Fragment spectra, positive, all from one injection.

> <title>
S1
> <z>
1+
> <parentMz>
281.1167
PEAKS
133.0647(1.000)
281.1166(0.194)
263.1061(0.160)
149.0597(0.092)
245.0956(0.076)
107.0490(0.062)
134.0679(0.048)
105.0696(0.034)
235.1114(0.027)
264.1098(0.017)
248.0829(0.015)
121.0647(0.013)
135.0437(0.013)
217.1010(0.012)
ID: Fragments: 263.1061 C18H15O2+, 149.0597 C9H9O2+, 133.0647 C9H9O+. Ion formula C18H17O3+; adduct and structure open. Likely class: Furanoid lignans. Retention time: 255 s.
Structure candidates for C18H18O4 [M+H-H2O]+, most likely first: Enterolactone, O=C1OCC(Cc2cccc(O)c2)C1Cc1cccc(O)c1: 0.30 | not listed: 0.70

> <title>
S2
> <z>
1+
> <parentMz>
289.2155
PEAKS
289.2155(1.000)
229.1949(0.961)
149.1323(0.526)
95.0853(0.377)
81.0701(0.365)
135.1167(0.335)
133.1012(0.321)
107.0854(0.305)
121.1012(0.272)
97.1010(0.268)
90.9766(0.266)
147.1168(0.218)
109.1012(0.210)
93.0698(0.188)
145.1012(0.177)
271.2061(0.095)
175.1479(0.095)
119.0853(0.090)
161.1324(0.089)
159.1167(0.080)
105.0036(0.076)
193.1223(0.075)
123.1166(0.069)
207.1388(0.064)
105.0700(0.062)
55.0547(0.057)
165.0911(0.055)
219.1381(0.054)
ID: Assigned ions: 229.1949 C17H25+, 149.1323 C11H17+, 95.0853 C7H11+, 81.0701 C6H9+. Ion formula C19H29O2+; adduct and structure open. Retention time: 256 s.
Structure candidates, most likely first: Oxandrolone, CC12COC(=O)CC1CCC1C2CCC2(C)C1CCC2(C)O as [M+H-H2O]+: 0.14 | CC1(C)CCC2=C1CCC1C2CCC2CC(=O)OCC21C as [M+H]+: 0.09 | not listed: 0.77

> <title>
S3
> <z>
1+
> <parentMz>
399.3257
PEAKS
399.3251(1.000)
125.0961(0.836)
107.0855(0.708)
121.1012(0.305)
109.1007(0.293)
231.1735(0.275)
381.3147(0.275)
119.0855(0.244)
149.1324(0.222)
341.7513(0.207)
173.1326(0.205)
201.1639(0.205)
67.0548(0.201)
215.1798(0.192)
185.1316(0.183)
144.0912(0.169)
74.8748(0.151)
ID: Peaks explained: 125.0961 C8H13O+, 121.1012 C9H13+, 109.1007 C8H13+, 107.0855 C8H11+. Ion formula C27H43O2+; adduct and structure open. Likely class: Steroids and steroid derivatives. Retention time: 259 s.

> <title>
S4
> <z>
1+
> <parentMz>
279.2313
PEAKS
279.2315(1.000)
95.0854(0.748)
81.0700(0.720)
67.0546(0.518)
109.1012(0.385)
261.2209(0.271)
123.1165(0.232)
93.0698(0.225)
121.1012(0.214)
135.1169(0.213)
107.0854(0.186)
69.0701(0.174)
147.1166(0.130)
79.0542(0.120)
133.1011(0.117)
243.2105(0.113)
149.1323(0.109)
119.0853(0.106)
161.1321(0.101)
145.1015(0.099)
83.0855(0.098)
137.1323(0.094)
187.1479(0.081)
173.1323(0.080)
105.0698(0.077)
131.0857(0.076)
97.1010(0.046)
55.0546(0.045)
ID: Ion formula C18H31O2+; adduct and structure open. Likely class: Fatty Acyls. Retention time: 261 s.

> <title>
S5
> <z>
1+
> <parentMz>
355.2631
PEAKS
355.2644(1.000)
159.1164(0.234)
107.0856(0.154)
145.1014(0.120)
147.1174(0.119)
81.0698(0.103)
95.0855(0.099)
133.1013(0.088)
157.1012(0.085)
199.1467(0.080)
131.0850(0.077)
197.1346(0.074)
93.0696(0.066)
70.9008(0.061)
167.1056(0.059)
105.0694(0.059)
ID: Peaks explained: 159.1164 C12H15+, 107.0856 C8H11+. Ion formula C24H35O2+; adduct and structure open. Retention time: 265 s.
Structure candidates for C24H38O4 [M+H-2H2O]+, most likely first: Apocholic acid, CC(CCC(=O)O)C1CCC2=C3CCC4CC(O)CCC4(C)C3CC(O)C21C: 0.11 | 3alpha,7beta-Dihydroxy-5beta-chol-22-en-24-oic Acid, CC(C=CC(=O)O)C1CCC2C3C(O)CC4CC(O)CCC4(C)C3CCC12C: 0.05 | not listed: 0.84

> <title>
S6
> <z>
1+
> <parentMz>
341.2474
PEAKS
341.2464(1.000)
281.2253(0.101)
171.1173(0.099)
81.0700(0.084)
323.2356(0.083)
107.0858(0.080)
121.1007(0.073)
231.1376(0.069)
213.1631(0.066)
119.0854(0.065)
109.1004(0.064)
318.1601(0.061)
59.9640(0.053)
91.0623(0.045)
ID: Assigned ions: 323.2356 C23H31O+, 281.2253 C21H29+, 171.1173 C13H15+, 121.1007 C9H13+, 107.0858 C8H11+, 81.0700 C6H9+. Ion formula C23H33O2+; adduct and structure open. Likely class: Steroids and steroid derivatives. Retention time: 275 s.

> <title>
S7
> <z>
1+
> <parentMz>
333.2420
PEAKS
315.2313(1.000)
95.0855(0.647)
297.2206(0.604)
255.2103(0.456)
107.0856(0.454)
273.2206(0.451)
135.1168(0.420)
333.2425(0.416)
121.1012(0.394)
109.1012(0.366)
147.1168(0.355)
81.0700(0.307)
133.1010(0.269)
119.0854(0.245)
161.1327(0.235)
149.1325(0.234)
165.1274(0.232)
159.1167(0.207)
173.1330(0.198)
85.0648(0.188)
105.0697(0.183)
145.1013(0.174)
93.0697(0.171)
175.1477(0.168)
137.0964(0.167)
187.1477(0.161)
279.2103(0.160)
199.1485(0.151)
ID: Fragments: 315.2313 C21H31O2+, 95.0855 C7H11+. Likely formula C21H32O3 ([M+H]+, ion C21H33O3+). Retention time: 287 s.
Structure candidates for C21H32O3 [M+H]+, most likely first: Alfaxalone, CC(=O)C1CCC2C3CCC4CC(O)CCC4(C)C3C(=O)CC12C: 0.24 | CC(=O)C1CCC2C3CCC4CCC(O)CC4(C)C3C(=O)CC12C: 0.06 | CC(=O)C1CCC2C3CCC4CCCC(O)C4(C)C3C(=O)CC12C: 0.05 | CC(=O)C1CCC2C3CCC4CC(O)C(=O)CC4(C)C3CCC12C: 0.05 | CC(=O)C1CCC2(C)C(CCC3C4CCC(=O)OC4(C)CCC32)C1 (in silico): 0.03 | not listed: 0.57

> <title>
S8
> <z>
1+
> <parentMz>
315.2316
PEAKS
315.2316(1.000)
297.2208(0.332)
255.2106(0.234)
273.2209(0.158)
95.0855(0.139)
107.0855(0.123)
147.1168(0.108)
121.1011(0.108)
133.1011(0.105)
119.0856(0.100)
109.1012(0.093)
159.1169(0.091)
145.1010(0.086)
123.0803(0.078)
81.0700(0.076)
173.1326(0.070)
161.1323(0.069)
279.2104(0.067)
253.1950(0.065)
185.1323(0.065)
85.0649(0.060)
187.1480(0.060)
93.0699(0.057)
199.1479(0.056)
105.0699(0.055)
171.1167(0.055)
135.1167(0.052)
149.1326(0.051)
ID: Fragment formulas: 297.2208 C21H29O+, 273.2209 C19H29O+, 255.2106 C19H27+. Ion formula C21H31O2+; adduct and structure open. Likely class: Steroids and steroid derivatives. Retention time: 287 s.

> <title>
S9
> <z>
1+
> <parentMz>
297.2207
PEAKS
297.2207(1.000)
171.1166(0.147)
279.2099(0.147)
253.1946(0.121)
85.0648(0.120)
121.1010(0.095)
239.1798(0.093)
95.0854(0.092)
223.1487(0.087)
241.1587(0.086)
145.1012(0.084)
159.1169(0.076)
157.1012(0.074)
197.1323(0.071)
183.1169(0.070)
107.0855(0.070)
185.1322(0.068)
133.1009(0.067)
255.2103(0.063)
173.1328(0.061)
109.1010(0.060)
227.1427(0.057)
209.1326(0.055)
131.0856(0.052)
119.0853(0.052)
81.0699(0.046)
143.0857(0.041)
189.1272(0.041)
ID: Fragment formulas: 279.2099 C21H27+, 171.1166 C13H15+. Ion formula C21H29O+; adduct and structure open. Co-elutes with S7, which gives this ion as a fragment: possibly formed in the source. Retention time: 287 s.

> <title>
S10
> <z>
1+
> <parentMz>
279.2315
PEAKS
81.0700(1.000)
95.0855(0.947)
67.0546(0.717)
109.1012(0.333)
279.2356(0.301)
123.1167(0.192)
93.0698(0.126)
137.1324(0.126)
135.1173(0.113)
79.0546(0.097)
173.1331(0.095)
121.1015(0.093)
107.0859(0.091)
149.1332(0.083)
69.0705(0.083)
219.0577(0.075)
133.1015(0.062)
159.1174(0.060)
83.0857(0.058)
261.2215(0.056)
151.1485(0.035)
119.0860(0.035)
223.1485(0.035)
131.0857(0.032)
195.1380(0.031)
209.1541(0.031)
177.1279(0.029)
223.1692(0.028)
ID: Ion formula C18H31O2+; adduct and structure open. Likely class: Fatty Acyls. Retention time: 288 s.

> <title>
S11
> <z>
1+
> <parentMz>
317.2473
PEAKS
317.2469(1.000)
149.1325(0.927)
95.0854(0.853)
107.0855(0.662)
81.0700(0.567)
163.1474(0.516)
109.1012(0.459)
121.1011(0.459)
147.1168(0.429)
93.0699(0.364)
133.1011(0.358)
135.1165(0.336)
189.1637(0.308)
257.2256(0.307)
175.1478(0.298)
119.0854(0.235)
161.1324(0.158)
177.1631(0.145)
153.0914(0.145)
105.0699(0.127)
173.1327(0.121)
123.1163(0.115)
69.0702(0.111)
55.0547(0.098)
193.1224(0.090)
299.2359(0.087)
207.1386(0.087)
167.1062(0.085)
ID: Ion formula C21H33O2+; adduct and structure open. Retention time: 291 s.

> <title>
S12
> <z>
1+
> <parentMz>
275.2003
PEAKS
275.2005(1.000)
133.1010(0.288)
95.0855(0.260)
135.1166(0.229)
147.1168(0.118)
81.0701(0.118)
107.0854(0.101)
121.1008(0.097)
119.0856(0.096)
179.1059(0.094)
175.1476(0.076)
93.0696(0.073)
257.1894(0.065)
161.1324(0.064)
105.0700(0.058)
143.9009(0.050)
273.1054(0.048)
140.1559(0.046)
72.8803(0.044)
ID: Main product ions: 135.1166 C10H15+, 133.1010 C10H13+, 95.0855 C7H11+. Ion formula C18H27O2+; adduct and structure open. Retention time: 299 s.

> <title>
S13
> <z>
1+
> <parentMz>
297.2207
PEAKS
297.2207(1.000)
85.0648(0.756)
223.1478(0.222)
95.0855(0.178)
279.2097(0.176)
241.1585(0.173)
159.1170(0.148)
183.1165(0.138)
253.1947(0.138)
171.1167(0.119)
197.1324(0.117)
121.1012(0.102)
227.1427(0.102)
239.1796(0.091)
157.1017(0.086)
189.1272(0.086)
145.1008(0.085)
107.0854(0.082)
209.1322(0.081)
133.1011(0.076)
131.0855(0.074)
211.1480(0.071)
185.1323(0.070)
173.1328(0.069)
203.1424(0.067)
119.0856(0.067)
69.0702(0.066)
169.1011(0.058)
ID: Peaks explained: 223.1478 C17H19+, 95.0855 C7H11+, 85.0648 C5H9O+. Ion formula C21H29O+; adduct and structure open. Likely class: Steroids and steroid derivatives. Retention time: 303 s.

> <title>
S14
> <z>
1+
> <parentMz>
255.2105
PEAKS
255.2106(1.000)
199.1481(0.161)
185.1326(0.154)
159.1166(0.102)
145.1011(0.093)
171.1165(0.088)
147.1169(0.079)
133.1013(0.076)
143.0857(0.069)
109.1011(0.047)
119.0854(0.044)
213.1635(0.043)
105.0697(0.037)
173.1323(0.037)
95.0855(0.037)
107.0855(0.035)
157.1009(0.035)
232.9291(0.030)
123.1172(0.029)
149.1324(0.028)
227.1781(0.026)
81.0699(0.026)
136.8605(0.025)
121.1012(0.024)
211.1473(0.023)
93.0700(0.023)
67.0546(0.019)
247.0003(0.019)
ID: Ion formula C19H27+; adduct and structure open. Retention time: 303 s.

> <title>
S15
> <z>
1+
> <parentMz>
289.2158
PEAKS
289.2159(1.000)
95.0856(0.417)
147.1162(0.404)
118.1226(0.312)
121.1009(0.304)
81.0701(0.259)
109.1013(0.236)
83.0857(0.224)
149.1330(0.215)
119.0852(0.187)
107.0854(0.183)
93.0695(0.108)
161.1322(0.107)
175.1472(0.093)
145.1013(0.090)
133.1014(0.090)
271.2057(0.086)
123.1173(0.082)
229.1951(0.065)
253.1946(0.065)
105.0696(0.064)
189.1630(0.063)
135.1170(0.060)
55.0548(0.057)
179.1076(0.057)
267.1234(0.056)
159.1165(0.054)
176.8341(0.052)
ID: Assigned ions: 147.1162 C11H15+, 121.1009 C9H13+, 95.0856 C7H11+, 81.0701 C6H9+. Ion formula C19H29O2+; adduct and structure open. Retention time: 305 s.

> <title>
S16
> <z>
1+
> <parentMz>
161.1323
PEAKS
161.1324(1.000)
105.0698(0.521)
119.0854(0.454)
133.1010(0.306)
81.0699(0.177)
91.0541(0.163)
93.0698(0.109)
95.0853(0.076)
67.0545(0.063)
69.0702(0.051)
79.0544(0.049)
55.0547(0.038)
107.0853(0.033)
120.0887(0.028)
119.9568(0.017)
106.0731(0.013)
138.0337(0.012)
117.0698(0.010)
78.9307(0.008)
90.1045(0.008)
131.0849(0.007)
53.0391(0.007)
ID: Assigned ions: 119.0854 C9H11+, 105.0698 C8H9+. Ion formula C12H17+; adduct and structure open. Retention time: 310 s.

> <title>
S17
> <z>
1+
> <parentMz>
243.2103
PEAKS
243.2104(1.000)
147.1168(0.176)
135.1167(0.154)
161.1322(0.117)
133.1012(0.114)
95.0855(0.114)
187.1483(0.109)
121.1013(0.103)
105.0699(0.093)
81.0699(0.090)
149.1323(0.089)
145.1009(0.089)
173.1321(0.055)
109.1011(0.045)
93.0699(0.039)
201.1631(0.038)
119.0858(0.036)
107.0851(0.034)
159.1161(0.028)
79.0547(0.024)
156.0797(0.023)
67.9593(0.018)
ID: Assigned ions: 161.1322 C12H17+, 147.1168 C11H15+, 135.1167 C10H15+. Ion formula C18H27+; adduct and structure open. Retention time: 320 s.

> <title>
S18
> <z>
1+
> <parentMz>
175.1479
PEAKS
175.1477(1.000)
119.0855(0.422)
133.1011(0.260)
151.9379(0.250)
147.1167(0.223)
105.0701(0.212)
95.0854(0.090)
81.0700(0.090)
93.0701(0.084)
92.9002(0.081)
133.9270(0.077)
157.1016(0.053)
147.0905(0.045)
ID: Fragment formulas: 147.1167 C11H15+, 133.1011 C10H13+, 119.0855 C9H11+. Ion formula C13H19+; adduct and structure open. Retention time: 322 s.

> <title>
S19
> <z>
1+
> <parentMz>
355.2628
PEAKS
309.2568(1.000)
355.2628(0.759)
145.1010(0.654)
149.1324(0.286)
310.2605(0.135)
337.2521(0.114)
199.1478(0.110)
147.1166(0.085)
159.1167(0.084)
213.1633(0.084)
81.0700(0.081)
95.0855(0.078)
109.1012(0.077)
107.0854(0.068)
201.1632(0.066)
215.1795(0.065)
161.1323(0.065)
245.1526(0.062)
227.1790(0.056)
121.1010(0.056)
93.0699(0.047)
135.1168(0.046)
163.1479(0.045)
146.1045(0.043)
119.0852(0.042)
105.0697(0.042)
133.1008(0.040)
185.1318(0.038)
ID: Fragment formulas: 309.2568 C23H33+, 149.1324 C11H17+, 145.1010 C11H13+. Ion formula C24H35O2+; adduct and structure open. Likely class: Steroids and steroid derivatives. Retention time: 325 s.

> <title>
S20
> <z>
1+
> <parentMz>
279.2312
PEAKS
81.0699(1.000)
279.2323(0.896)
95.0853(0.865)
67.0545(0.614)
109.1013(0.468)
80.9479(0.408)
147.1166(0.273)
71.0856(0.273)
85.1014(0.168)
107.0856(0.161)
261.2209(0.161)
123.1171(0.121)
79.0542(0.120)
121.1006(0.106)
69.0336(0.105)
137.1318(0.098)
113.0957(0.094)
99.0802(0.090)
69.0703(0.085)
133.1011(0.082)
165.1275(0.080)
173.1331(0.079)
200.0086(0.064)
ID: Main product ions: 147.1166 C11H15+, 109.1013 C8H13+, 95.0853 C7H11+, 81.0699 C6H9+, 71.0856 C5H11+, 67.0545 C5H7+. Ion formula C18H31O2+; adduct and structure open. Likely class: Fatty Acyls. Retention time: 333 s.

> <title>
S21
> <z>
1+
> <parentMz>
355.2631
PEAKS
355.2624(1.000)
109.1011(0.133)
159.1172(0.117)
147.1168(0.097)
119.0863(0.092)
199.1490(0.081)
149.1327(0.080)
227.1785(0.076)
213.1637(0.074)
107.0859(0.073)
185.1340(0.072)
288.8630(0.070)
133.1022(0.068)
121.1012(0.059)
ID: Fragments: 159.1172 C12H15+, 147.1168 C11H15+, 109.1011 C8H13+. Ion formula C24H35O2+; adduct and structure open. Retention time: 336 s.
Structure candidates for C24H38O4 [M+H-2H2O]+, most likely first: Apocholic acid, CC(CCC(=O)O)C1CCC2=C3CCC4CC(O)CCC4(C)C3CC(O)C21C: 0.16 | 3a,7k-chenodeoxy-cholic-acid, CC(CCC(=O)O)C1CCC2C3C(=O)CC4CC(O)CCC4(C)C3CCC12C: 0.05 | not listed: 0.79

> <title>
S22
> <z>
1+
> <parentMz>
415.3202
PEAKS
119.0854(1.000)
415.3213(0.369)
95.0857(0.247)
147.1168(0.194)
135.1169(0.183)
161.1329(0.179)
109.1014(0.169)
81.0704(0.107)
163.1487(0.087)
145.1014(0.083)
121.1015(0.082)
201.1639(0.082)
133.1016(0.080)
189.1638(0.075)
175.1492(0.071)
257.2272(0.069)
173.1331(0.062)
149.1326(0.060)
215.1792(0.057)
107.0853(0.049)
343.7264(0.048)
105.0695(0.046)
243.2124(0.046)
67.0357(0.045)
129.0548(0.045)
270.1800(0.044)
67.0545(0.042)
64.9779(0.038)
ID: Peaks explained: 147.1168 C11H15+, 135.1169 C10H15+, 119.0854 C9H11+, 95.0857 C7H11+. Ion formula C27H43O3+; adduct and structure open. Likely class: Steroids and steroid derivatives. Retention time: 340 s.

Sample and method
Organism: Rattus
Mass spectrometer: Q Exactive
Preparation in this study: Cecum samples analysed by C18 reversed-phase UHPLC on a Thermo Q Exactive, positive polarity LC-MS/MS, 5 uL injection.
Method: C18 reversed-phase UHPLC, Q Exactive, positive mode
Material: cecum
Dataset: SEED - Rat Cecum
Tags: SEED, CMI, rat, cecum
